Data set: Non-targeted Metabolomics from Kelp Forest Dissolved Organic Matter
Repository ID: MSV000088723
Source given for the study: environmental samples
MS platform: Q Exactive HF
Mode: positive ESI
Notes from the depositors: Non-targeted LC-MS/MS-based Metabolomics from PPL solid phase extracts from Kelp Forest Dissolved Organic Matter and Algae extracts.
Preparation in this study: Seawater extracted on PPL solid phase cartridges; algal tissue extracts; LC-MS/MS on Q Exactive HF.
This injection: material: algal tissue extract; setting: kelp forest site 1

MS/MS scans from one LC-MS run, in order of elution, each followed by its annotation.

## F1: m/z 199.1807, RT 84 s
mass=72.045;height=7 [C3H6NO+ loss of C8H17N] mass=74.097;height=100 [C4H12N+ loss of C7H11NO] mass=83.086;height=5 [C6H11+ loss of C5H12N2O] mass=100.076;height=31 [C5H10NO+ loss of C6H13N] mass=139.039;height=5 mass=194.944;height=6 mass=199.180;height=28 [precursor]
-> Ion C11H23N2O+, likely [M+H]+ of C11H22N2O; structure open. Class: Organic carbonic acids and derivatives. Estimated probability 0.95.
Ranked candidates for C11H22N2O [M+H]+: 3-cyclohexyl-1,1-diethylurea, CCN(CC)C(=O)NC1CCCCC1 20%; something else 80%

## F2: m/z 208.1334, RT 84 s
mass=58.066;height=6 [C3H8N+ loss of C9H10O2] mass=59.074;height=3 mass=60.082;height=21 [C3H10N+ loss of C9H8O2] mass=75.910;height=3 mass=103.055;height=23 [C8H7+ loss of C4H11NO2] mass=107.050;height=24 [C7H7O+ loss of C5H11NO] mass=131.049;height=47 [C9H7O+ loss of C3H11NO] mass=148.042;height=5 mass=149.060;height=19 [C9H9O2+ loss of C3H9N] mass=174.985;height=5 mass=184.970;height=15 mass=198.025;height=3 mass=203.938;height=5 mass=208.133;height=100 [precursor]
-> Ion formula C12H18NO2+; adduct and structure open. Estimated probability 1.00.
Ranked candidates for C12H17NO2 [M]+: Phenylalanine betaine, C[N+](C)(C)C(Cc1ccccc1)C(=O)[O-] 11%; something else 89%

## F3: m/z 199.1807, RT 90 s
mass=72.045;height=6 [C3H6NO+ loss of C8H17N] mass=74.097;height=100 [C4H12N+ loss of C7H11NO] mass=83.086;height=8 [C6H11+ loss of C5H12N2O] mass=100.076;height=26 [C5H10NO+ loss of C6H13N] mass=128.951;height=5 mass=199.181;height=21 [precursor]
-> Ion C11H23N2O+, likely [M+H]+ of C11H22N2O; structure open. Estimated probability 0.94.
Ranked candidates for C11H22N2O [M+H]+: 3-cyclohexyl-1,1-diethylurea, CCN(CC)C(=O)NC1CCCCC1 20%; something else 80%

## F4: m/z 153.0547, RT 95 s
mass=55.018;height=2 [C3H3O+ loss of C5H6O2] mass=79.055;height=5 [C6H7+ loss of C2H2O3] mass=83.050;height=3 [C5H7O+ loss of C3H2O2] mass=95.049;height=4 [C6H7O+ loss of C2H2O2] mass=97.065;height=4 [C6H9O+ loss of C2O2] mass=107.049;height=5 [C7H7O+ loss of CH2O2] mass=107.086;height=5 mass=110.037;height=13 [C6H6O2+•] mass=111.044;height=3 [C6H7O2+ loss of C2H2O] mass=111.081;height=3 mass=125.060;height=7 [C7H9O2+ loss of CO] mass=129.986;height=4 mass=138.031;height=28 [C7H6O3+•] mass=153.055;height=100 [precursor]
-> Ion formula C8H9O3+; adduct and structure open. Estimated probability 1.00.
Ranked candidates: Ortho-Vanillin, COc1cccc(C=O)c1O as [M+H]+ 8%; 3-(hydroxymethyl)-6-methoxybenzene-1,2-diol, COc1ccc(CO)c(O)c1O as [M+H-H2O]+ 4%; something else 88%

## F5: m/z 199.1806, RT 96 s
mass=72.045;height=5 [C3H6NO+ loss of C8H17N] mass=74.097;height=100 [C4H12N+ loss of C7H11NO] mass=83.086;height=7 [C6H11+ loss of C5H12N2O] mass=100.076;height=27 [C5H10NO+ loss of C6H13N] mass=139.039;height=5 mass=194.943;height=5 mass=199.181;height=23 [precursor]
-> Ion C11H23N2O+, likely [M+H]+ of C11H22N2O; structure open. Estimated probability 0.95.
Ranked candidates for C11H22N2O [M+H]+: 3-cyclohexyl-1,1-diethylurea, CCN(CC)C(=O)NC1CCCCC1 20%; something else 80%

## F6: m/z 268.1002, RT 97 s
mass=56.050;height=28 [C3H6N+] mass=61.011;height=68 [C2H5S+] mass=104.053;height=27 [C4H10NS+ loss of C9H8O3] mass=121.065;height=100 [C8H9O+ loss of C5H9NO2S] mass=123.044;height=28 [C7H7O2+ loss of C6H11NOS] mass=133.032;height=60 [C5H9O2S+ loss of C8H9NO] mass=135.068;height=87 [C8H9NO+•] mass=136.076;height=28 [C8H10NO+ loss of C5H8O2S] mass=146.060;height=32 [C9H8NO+ loss of C4H10O2S] mass=148.076;height=45 [C9H10NO+ loss of C4H8O2S] mass=165.055;height=23 [C9H9O3+ loss of C4H9NS] mass=174.091;height=40 [C11H12NO+ loss of C2H6O2S] mass=220.096;height=32 mass=268.100;height=30 [precursor]
-> Ion formula C13H18NO3S+; adduct and structure open. Class: Carboxylic acids and derivatives. Estimated probability 0.99.

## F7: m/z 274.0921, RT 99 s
mass=55.019;height=13 [C3H3O+] mass=87.045;height=8 [C4H7O2+ loss of C7H9NO5] mass=97.029;height=9 [C5H5O2+ loss of C6H11NO5] mass=100.040;height=5 [C4H6NO2+ loss of C7H10O5] mass=126.055;height=7 [C6H8NO2+ loss of C5H8O5] mass=128.035;height=9 [C5H6NO3+ loss of C6H10O4] mass=144.066;height=21 [C6H10NO3+ loss of C5H6O4] mass=159.157;height=6 mass=172.060;height=52 [C7H10NO4+ loss of C4H6O3] mass=188.056;height=53 [C7H10NO5+ loss of C4H6O2] mass=200.056;height=100 [C8H10NO5+ loss of C3H6O2] mass=221.959;height=8 mass=221.981;height=10 mass=242.066;height=64 [C10H12NO6+ loss of CH4O]
-> Ion C11H16NO7+, likely [M+H]+ of C11H15NO7; structure open. Estimated probability 0.84.

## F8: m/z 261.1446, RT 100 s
mass=69.070;height=5 mass=84.045;height=37 [C4H6NO+ loss of C7H15NO4] mass=86.097;height=100 [C5H12N+ loss of C6H9NO5] mass=130.050;height=14 [C5H8NO3+ loss of C6H13NO2] mass=132.102;height=37 [C6H14NO2+ loss of C5H7NO3] mass=194.941;height=6 mass=198.112;height=13 [C10H16NO3+ loss of CH5NO2] mass=212.951;height=6 mass=244.118;height=9 [C11H18NO5+ loss of NH3]
-> [M+H]+, C11H20N2O5, CC(C)CC(NC(=O)CCC(N)C(=O)O)C(=O)O, gamma-Glutamylleucine [level 2] Regioisomers cannot be ruled out by MS2.

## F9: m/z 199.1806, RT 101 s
mass=72.045;height=6 [C3H6NO+ loss of C8H17N] mass=74.097;height=100 [C4H12N+ loss of C7H11NO] mass=83.086;height=7 [C6H11+ loss of C5H12N2O] mass=100.076;height=31 [C5H10NO+ loss of C6H13N] mass=146.961;height=4 mass=194.944;height=7 mass=199.181;height=25 [precursor]
-> Ion C11H23N2O+, likely [M+H]+ of C11H22N2O; structure open. Class: Organic carbonic acids and derivatives. Estimated probability 0.94.
Ranked candidates for C11H22N2O [M+H]+: 3-cyclohexyl-1,1-diethylurea, CCN(CC)C(=O)NC1CCCCC1 20%; something else 80%

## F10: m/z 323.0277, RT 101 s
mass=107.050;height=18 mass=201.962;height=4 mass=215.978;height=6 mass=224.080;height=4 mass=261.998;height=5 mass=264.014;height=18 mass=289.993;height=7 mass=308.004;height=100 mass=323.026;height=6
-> Unassigned.

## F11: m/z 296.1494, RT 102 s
mass=53.023;height=5 mass=56.961;height=6 mass=86.097;height=27 [C5H12N+] mass=92.937;height=6 mass=119.049;height=20 [C8H7O+ loss of C7H15NO4] mass=123.044;height=36 [C7H7O2+ loss of C8H15NO3] mass=135.044;height=7 [C8H7O2+ loss of C7H15NO3] mass=136.075;height=21 [C8H10NO+ loss of C7H12O4] mass=147.044;height=22 [C9H7O2+ loss of C6H15NO3] mass=165.055;height=46 [C9H9O3+ loss of C6H13NO2] mass=193.049;height=9 mass=204.138;height=45 [C13H18NO+ loss of C2H4O4] mass=250.144;height=100 [C14H20NO3+ loss of CH2O2] mass=296.150;height=13 [precursor]
-> Ion C15H22NO5+, likely [M+H]+ of C15H21NO5; structure open. Estimated probability 0.95.
Ranked candidates for C15H21NO5 [M+H]+: CC(C)CC(NC(Cc1ccc(O)cc1)C(=O)O)C(=O)O 11%; something else 89%

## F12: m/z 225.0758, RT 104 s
mass=55.018;height=11 [C3H3O+ loss of C8H10O4] mass=81.070;height=11 [C6H9+ loss of C5H4O5] mass=83.050;height=7 [C5H7O+ loss of C6H6O4] mass=85.029;height=100 [C4H5O2+ loss of C7H8O3] mass=107.049;height=8 [C7H7O+ loss of C4H6O4] mass=123.044;height=41 [C7H7O2+ loss of C4H6O3] mass=135.044;height=27 [C8H7O2+ loss of C3H6O3] mass=137.060;height=12 [C8H9O2+ loss of C3H4O3] mass=139.040;height=10 [C7H7O3+ loss of C4H6O2] mass=149.023;height=22 [C8H5O3+ loss of C3H8O2] mass=165.054;height=9 [C9H9O3+ loss of C2H4O2] mass=193.050;height=12 [C10H9O4+ loss of CH4O] mass=193.964;height=13 mass=219.045;height=14
-> Ion formula C11H13O5+; adduct and structure open. Estimated probability 0.99.

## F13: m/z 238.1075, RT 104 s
mass=132.081;height=62 [C9H10N+ loss of C3H6O4] mass=146.096;height=11 [C10H12N+ loss of C2H4O4] mass=192.102;height=100 [C11H14NO2+ loss of CH2O2]
-> Ion C12H16NO4+, likely [M+H]+ of C12H15NO4; structure open. Estimated probability 0.98.
Ranked candidates for C12H15NO4 [M+H]+: 2-(2-carboxyethylamino)-3-phenylpropanoic acid, O=C(O)CCNC(Cc1ccccc1)C(=O)O (in silico) 22%; something else 78%

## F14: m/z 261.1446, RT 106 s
mass=84.045;height=39 [C4H6NO+ loss of C7H15NO4] mass=86.097;height=100 [C5H12N+ loss of C6H9NO5] mass=130.050;height=16 [C5H8NO3+ loss of C6H13NO2] mass=132.102;height=39 [C6H14NO2+ loss of C5H7NO3] mass=170.118;height=5 [C9H16NO2+ loss of C2H5NO3] mass=198.112;height=13 [C10H16NO3+ loss of CH5NO2] mass=212.951;height=5 mass=244.118;height=9 [C11H18NO5+ loss of NH3]
-> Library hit: gamma-Glutamylleucine; C11H20N2O5; [M+H]+; CC(C)CC(NC(=O)CCC(N)C(=O)O)C(=O)O. Isomers are not excluded.

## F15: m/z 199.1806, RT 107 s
mass=72.045;height=5 [C3H6NO+ loss of C8H17N] mass=74.097;height=100 [C4H12N+ loss of C7H11NO] mass=83.086;height=6 [C6H11+ loss of C5H12N2O] mass=100.076;height=31 [C5H10NO+ loss of C6H13N] mass=128.951;height=4 mass=139.039;height=5 mass=194.944;height=8 mass=199.181;height=28 [precursor]
-> Ion C11H23N2O+, likely [M+H]+ of C11H22N2O; structure open. Estimated probability 0.94.
Ranked candidates for C11H22N2O [M+H]+: 3-cyclohexyl-1,1-diethylurea, CCN(CC)C(=O)NC1CCCCC1 20%; something else 80%

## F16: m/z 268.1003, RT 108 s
mass=61.011;height=78 [C2H5S+] mass=74.097;height=23 [C4H12N+ loss of C9H6O3S] mass=104.053;height=25 [C4H10NS+ loss of C9H8O3] mass=121.065;height=100 [C8H9O+ loss of C5H9NO2S] mass=123.044;height=33 [C7H7O2+ loss of C6H11NOS] mass=133.032;height=65 [C5H9O2S+ loss of C8H9NO] mass=135.068;height=96 [C8H9NO+•] mass=136.076;height=35 [C8H10NO+ loss of C5H8O2S] mass=146.061;height=29 [C9H8NO+ loss of C4H10O2S] mass=148.076;height=33 [C9H10NO+ loss of C4H8O2S] mass=165.055;height=23 [C9H9O3+ loss of C4H9NS] mass=174.092;height=39 [C11H12NO+ loss of C2H6O2S] mass=220.097;height=37 [C12H14NO3+ loss of CH4S] mass=268.101;height=28 [precursor]
-> Ion formula C13H18NO3S+; adduct and structure open. Estimated probability 0.99.

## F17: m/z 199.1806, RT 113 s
mass=72.045;height=6 [C3H6NO+ loss of C8H17N] mass=74.097;height=100 [C4H12N+ loss of C7H11NO] mass=83.086;height=9 [C6H11+ loss of C5H12N2O] mass=100.076;height=30 [C5H10NO+ loss of C6H13N] mass=117.103;height=4 [C5H13N2O+ loss of C6H10] mass=194.943;height=5 mass=199.181;height=27 [precursor]
-> Ion C11H23N2O+, likely [M+H]+ of C11H22N2O; structure open. Estimated probability 0.95.
Ranked candidates for C11H22N2O [M+H]+: 3-cyclohexyl-1,1-diethylurea, CCN(CC)C(=O)NC1CCCCC1 20%; something else 80%

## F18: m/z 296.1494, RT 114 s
mass=86.097;height=26 [C5H12N+] mass=119.049;height=21 [C8H7O+ loss of C7H15NO4] mass=121.065;height=27 [C8H9O+ loss of C7H13NO4] mass=123.044;height=49 [C7H7O2+ loss of C8H15NO3] mass=132.081;height=6 [C9H10N+ loss of C6H12O5] mass=132.102;height=6 [C6H14NO2+ loss of C9H8O3] mass=135.068;height=20 [C8H9NO+•] mass=136.076;height=8 [C8H10NO+ loss of C7H12O4] mass=147.044;height=26 [C9H7O2+ loss of C6H15NO3] mass=148.075;height=6 [C9H10NO+ loss of C6H12O4] mass=165.055;height=44 [C9H9O3+ loss of C6H13NO2] mass=204.138;height=44 [C13H18NO+ loss of C2H4O4] mass=250.144;height=100 [C14H20NO3+ loss of CH2O2] mass=296.149;height=9 [precursor]
-> Ion C15H22NO5+, likely [M+H]+ of C15H21NO5; structure open. Class: Carboxylic acids and derivatives. Estimated probability 0.97.
Ranked candidates for C15H21NO5 [M+H]+: CC(C)CC(NC(Cc1ccc(O)cc1)C(=O)O)C(=O)O 11%; something else 89%

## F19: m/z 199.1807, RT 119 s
mass=72.045;height=6 [C3H6NO+ loss of C8H17N] mass=74.097;height=100 [C4H12N+ loss of C7H11NO] mass=83.086;height=7 [C6H11+ loss of C5H12N2O] mass=100.076;height=33 [C5H10NO+ loss of C6H13N] mass=128.951;height=6 mass=199.181;height=22 [precursor]
-> Ion C11H23N2O+, likely [M+H]+ of C11H22N2O; structure open. Class: Organic carbonic acids and derivatives. Estimated probability 0.97.
Ranked candidates for C11H22N2O [M+H]+: 3-cyclohexyl-1,1-diethylurea, CCN(CC)C(=O)NC1CCCCC1 45%; something else 55%

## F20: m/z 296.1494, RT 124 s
mass=86.097;height=29 [C5H12N+] mass=119.050;height=20 [C8H7O+ loss of C7H15NO4] mass=121.065;height=21 [C8H9O+ loss of C7H13NO4] mass=123.044;height=44 [C7H7O2+ loss of C8H15NO3] mass=132.102;height=5 [C6H14NO2+ loss of C9H8O3] mass=135.068;height=17 [C8H9NO+•] mass=136.076;height=7 [C8H10NO+ loss of C7H12O4] mass=147.044;height=24 [C9H7O2+ loss of C6H15NO3] mass=148.076;height=6 [C9H10NO+ loss of C6H12O4] mass=165.055;height=41 [C9H9O3+ loss of C6H13NO2] mass=204.138;height=41 [C13H18NO+ loss of C2H4O4] mass=250.144;height=100 [C14H20NO3+ loss of CH2O2] mass=296.149;height=9 [precursor]
-> Ion C15H22NO5+, likely [M+H]+ of C15H21NO5; structure open. Class: Carboxylic acids and derivatives. Estimated probability 0.98.
Ranked candidates for C15H21NO5 [M+H]+: CC(C)CC(NC(Cc1ccc(O)cc1)C(=O)O)C(=O)O 11%; something else 89%

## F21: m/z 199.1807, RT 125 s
mass=72.045;height=5 [C3H6NO+ loss of C8H17N] mass=74.097;height=100 [C4H12N+ loss of C7H11NO] mass=83.086;height=5 [C6H11+ loss of C5H12N2O] mass=100.076;height=28 [C5H10NO+ loss of C6H13N] mass=128.951;height=6 mass=146.962;height=6 mass=194.943;height=5 mass=199.181;height=25 [precursor]
-> Ion C11H23N2O+, likely [M+H]+ of C11H22N2O; structure open. Estimated probability 0.97.
Ranked candidates for C11H22N2O [M+H]+: 3-cyclohexyl-1,1-diethylurea, CCN(CC)C(=O)NC1CCCCC1 45%; something else 55%

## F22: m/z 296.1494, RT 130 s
mass=86.097;height=26 [C5H12N+] mass=119.049;height=15 [C8H7O+ loss of C7H15NO4] mass=120.081;height=17 [C8H10N+ loss of C7H12O5] mass=121.065;height=18 [C8H9O+ loss of C7H13NO4] mass=121.084;height=14 mass=123.044;height=45 [C7H7O2+ loss of C8H15NO3] mass=135.068;height=21 [C8H9NO+•] mass=136.075;height=10 mass=147.044;height=22 [C9H7O2+ loss of C6H15NO3] mass=165.055;height=39 [C9H9O3+ loss of C6H13NO2] mass=204.139;height=38 [C13H18NO+ loss of C2H4O4] mass=219.189;height=15 mass=250.144;height=100 [C14H20NO3+ loss of CH2O2] mass=296.149;height=13 [precursor]
-> Ion C15H22NO5+, likely [M+H]+ of C15H21NO5; structure open. Class: Carboxylic acids and derivatives. Estimated probability 0.96.
Ranked candidates for C15H21NO5 [M+H]+: CC(C)CC(NC(Cc1ccc(O)cc1)C(=O)O)C(=O)O 11%; something else 89%

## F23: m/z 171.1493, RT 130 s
mass=55.055;height=9 [C4H7+ loss of C5H12N2O] mass=72.045;height=88 [C3H6NO+ loss of C6H13N] mass=83.086;height=29 [C6H11+ loss of C3H8N2O] mass=89.071;height=100 [C3H9N2O+ loss of C6H10] mass=89.940;height=11 mass=100.113;height=10 [C6H14N+ loss of C3H5NO] mass=107.950;height=9 mass=125.961;height=6 mass=130.966;height=10 mass=142.147;height=4 mass=148.977;height=34 mass=171.149;height=91 [precursor]
-> Ion formula C9H19N2O+; adduct and structure open. Possibly formed in the source. Estimated probability 1.00.

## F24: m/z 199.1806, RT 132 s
mass=72.045;height=5 [C3H6NO+ loss of C8H17N] mass=74.097;height=100 [C4H12N+ loss of C7H11NO] mass=83.086;height=7 [C6H11+ loss of C5H12N2O] mass=100.076;height=36 [C5H10NO+ loss of C6H13N] mass=128.950;height=4 mass=146.961;height=5 mass=194.943;height=6 mass=199.181;height=26 [precursor]
-> Ion C11H23N2O+, likely [M+H]+ of C11H22N2O; structure open. Estimated probability 0.95.
Ranked candidates for C11H22N2O [M+H]+: 3-cyclohexyl-1,1-diethylurea, CCN(CC)C(=O)NC1CCCCC1 20%; something else 80%

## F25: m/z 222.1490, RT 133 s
mass=56.050;height=9 [C3H6N+ loss of C10H14O2] mass=68.050;height=26 [C4H6N+ loss of C9H14O2] mass=70.066;height=9 [C4H8N+ loss of C9H12O2] mass=79.055;height=8 [C6H7+ loss of C7H13NO2] mass=99.044;height=30 [C5H7O2+ loss of C8H13N] mass=106.065;height=18 [C7H8N+ loss of C6H12O2] mass=108.081;height=32 [C7H10N+ loss of C6H10O2] mass=122.097;height=26 [C8H12N+ loss of C5H8O2] mass=124.112;height=8 [C8H14N+ loss of C5H6O2] mass=150.092;height=54 [C9H12NO+ loss of C4H8O] mass=179.106;height=19 mass=194.154;height=11 [C12H20NO+ loss of CO] mass=204.138;height=9 mass=222.149;height=100 [precursor]
-> Ion formula C13H20NO2+; adduct and structure open. Possibly formed in the source. Estimated probability 1.00.

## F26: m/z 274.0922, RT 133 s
mass=68.050;height=6 [C4H6N+] mass=84.045;height=17 [C4H6NO+ loss of C7H10O6] mass=114.055;height=48 [C5H8NO2+ loss of C6H8O5] mass=142.050;height=100 [C6H8NO3+ loss of C5H8O4] mass=170.044;height=8
-> Ion formula C11H16NO7+; adduct and structure open. Estimated probability 0.91.

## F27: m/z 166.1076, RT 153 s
mass=56.050;height=8 [C3H6N+ loss of C3H10O4] mass=58.066;height=6 [C3H8N+ loss of C3H8O4] mass=74.061;height=7 [C3H8NO+ loss of C3H8O3] mass=114.971;height=12 mass=118.087;height=76 [C5H12NO2+ loss of CH4O2] mass=120.081;height=5 mass=122.081;height=5 [C4H12NO3+ loss of C2H4O] mass=132.961;height=4 mass=137.987;height=7 mass=139.982;height=6 mass=142.967;height=15 mass=142.979;height=3 mass=166.108;height=100 [precursor]
-> Ion formula C6H16NO4+; adduct and structure open. Estimated probability 1.00.
Ranked candidates for C6H15NO4 [M+H]+: 2-hydroxy-N,N-bis(2-hydroxyethyl)ethanamine oxide, [O-][N+](CCO)(CCO)CCO 45%; something else 55%

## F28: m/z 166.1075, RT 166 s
mass=56.050;height=9 [C3H6N+ loss of C3H10O4] mass=58.066;height=5 [C3H8N+ loss of C3H8O4] mass=74.061;height=7 [C3H8NO+ loss of C3H8O3] mass=78.950;height=4 mass=114.971;height=10 mass=116.966;height=4 mass=118.086;height=84 [C5H12NO2+ loss of CH4O2] mass=120.081;height=5 mass=137.987;height=10 mass=139.982;height=4 mass=142.967;height=15 mass=142.978;height=5 mass=148.039;height=4 mass=166.107;height=100 [precursor]
-> Ion formula C6H16NO4+; adduct and structure open. Estimated probability 1.00.
Ranked candidates for C6H15NO4 [M+H]+: 2-hydroxy-N,N-bis(2-hydroxyethyl)ethanamine oxide, [O-][N+](CCO)(CCO)CCO 45%; something else 55%

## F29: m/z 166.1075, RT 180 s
mass=56.050;height=8 [C3H6N+ loss of C3H10O4] mass=58.066;height=6 [C3H8N+ loss of C3H8O4] mass=74.061;height=6 [C3H8NO+ loss of C3H8O3] mass=114.971;height=9 mass=116.966;height=4 mass=118.087;height=74 [C5H12NO2+ loss of CH4O2] mass=120.081;height=4 mass=137.987;height=9 mass=139.982;height=4 mass=142.967;height=15 mass=142.979;height=5 mass=166.108;height=100 [precursor]
-> Ion formula C6H16NO4+; adduct and structure open. Estimated probability 1.00.
Ranked candidates for C6H15NO4 [M+H]+: 2-hydroxy-N,N-bis(2-hydroxyethyl)ethanamine oxide, [O-][N+](CCO)(CCO)CCO 45%; something else 55%

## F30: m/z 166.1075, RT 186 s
mass=56.050;height=9 [C3H6N+ loss of C3H10O4] mass=58.066;height=6 [C3H8N+ loss of C3H8O4] mass=74.061;height=9 [C3H8NO+ loss of C3H8O3] mass=114.971;height=9 mass=118.087;height=79 [C5H12NO2+ loss of CH4O2] mass=120.081;height=5 mass=122.082;height=4 [C4H12NO3+ loss of C2H4O] mass=137.987;height=10 mass=139.982;height=3 mass=142.967;height=16 mass=142.978;height=4 mass=148.039;height=3 mass=166.108;height=100 [precursor]
-> Ion formula C6H16NO4+; adduct and structure open. Estimated probability 1.00.
Ranked candidates for C6H15NO4 [M+H]+: 2-hydroxy-N,N-bis(2-hydroxyethyl)ethanamine oxide, [O-][N+](CCO)(CCO)CCO 45%; something else 55%

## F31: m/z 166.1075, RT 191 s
mass=56.050;height=9 [C3H6N+ loss of C3H10O4] mass=58.066;height=6 [C3H8N+ loss of C3H8O4] mass=74.061;height=9 [C3H8NO+ loss of C3H8O3] mass=114.971;height=10 mass=116.965;height=3 mass=118.086;height=79 [C5H12NO2+ loss of CH4O2] mass=120.081;height=4 mass=122.082;height=4 [C4H12NO3+ loss of C2H4O] mass=137.987;height=9 mass=138.054;height=4 mass=139.982;height=4 mass=142.967;height=15 mass=166.107;height=100 [precursor]
-> Ion formula C6H16NO4+; adduct and structure open. Estimated probability 1.00.
Ranked candidates for C6H15NO4 [M+H]+: 2-hydroxy-N,N-bis(2-hydroxyethyl)ethanamine oxide, [O-][N+](CCO)(CCO)CCO 45%; something else 55%

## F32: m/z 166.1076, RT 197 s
mass=56.050;height=5 [C3H6N+ loss of C3H10O4] mass=58.066;height=6 [C3H8N+ loss of C3H8O4] mass=74.061;height=7 [C3H8NO+ loss of C3H8O3] mass=114.971;height=13 mass=115.964;height=4 mass=118.087;height=83 [C5H12NO2+ loss of CH4O2] mass=120.081;height=4 mass=122.081;height=5 [C4H12NO3+ loss of C2H4O] mass=132.961;height=4 mass=137.987;height=12 mass=142.967;height=13 mass=142.979;height=4 mass=148.040;height=4 mass=166.108;height=100 [precursor]
-> Ion formula C6H16NO4+; adduct and structure open. Estimated probability 1.00.
Ranked candidates for C6H15NO4 [M+H]+: 2-hydroxy-N,N-bis(2-hydroxyethyl)ethanamine oxide, [O-][N+](CCO)(CCO)CCO 45%; something else 55%

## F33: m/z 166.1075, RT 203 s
mass=56.050;height=7 [C3H6N+ loss of C3H10O4] mass=58.066;height=6 [C3H8N+ loss of C3H8O4] mass=74.061;height=6 [C3H8NO+ loss of C3H8O3] mass=114.971;height=9 mass=116.966;height=3 mass=118.086;height=85 [C5H12NO2+ loss of CH4O2] mass=120.081;height=3 mass=122.081;height=5 [C4H12NO3+ loss of C2H4O] mass=137.987;height=9 mass=139.982;height=6 mass=142.966;height=20 mass=148.039;height=3 mass=166.107;height=100 [precursor]
-> Ion formula C6H16NO4+; adduct and structure open. Estimated probability 1.00.
Ranked candidates for C6H15NO4 [M+H]+: 2-hydroxy-N,N-bis(2-hydroxyethyl)ethanamine oxide, [O-][N+](CCO)(CCO)CCO 45%; something else 55%
